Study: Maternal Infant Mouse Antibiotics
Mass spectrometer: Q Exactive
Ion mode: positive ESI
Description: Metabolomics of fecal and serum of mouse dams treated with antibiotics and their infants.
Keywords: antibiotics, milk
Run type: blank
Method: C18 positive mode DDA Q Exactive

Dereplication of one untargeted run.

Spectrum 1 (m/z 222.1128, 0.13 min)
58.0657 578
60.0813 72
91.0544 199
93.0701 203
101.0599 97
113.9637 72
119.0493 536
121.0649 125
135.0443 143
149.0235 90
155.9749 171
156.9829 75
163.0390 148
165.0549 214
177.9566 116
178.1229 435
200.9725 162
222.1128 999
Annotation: Ion formula C12H16NO3+; adduct and structure open. (p = 1.00)

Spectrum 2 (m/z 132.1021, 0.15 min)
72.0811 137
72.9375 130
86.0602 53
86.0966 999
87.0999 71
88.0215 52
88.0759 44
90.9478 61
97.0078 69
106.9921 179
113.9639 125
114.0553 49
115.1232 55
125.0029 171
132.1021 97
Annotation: C6H14NO2+; most likely C6H13NO2 as [M+H]+. No structure assigned. (p = 0.97).
Ranked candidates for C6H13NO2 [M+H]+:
Leucine, CC(C)CC(N)C(=O)O 0.29
Isoleucine, CCC(C)C(N)C(=O)O 0.10
other 0.61

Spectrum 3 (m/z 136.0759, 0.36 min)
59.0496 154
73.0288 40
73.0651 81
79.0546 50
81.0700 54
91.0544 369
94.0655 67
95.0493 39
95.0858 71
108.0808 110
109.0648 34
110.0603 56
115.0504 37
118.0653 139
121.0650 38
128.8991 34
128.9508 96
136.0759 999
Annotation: Ion formula C8H10NO+; adduct and structure open. (p = 1.00)

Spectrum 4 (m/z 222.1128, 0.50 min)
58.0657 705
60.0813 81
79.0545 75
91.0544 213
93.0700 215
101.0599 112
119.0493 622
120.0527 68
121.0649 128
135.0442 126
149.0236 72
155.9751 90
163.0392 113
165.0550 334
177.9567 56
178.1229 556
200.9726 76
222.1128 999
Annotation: Ion formula C12H16NO3+; adduct and structure open. (p = 1.00)

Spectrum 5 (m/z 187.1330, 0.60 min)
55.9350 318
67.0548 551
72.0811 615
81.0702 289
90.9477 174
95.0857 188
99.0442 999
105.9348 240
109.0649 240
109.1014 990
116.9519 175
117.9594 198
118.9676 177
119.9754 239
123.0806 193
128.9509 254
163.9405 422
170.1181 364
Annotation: Ion formula C10H19O3+; adduct and structure open. (p = 0.98)
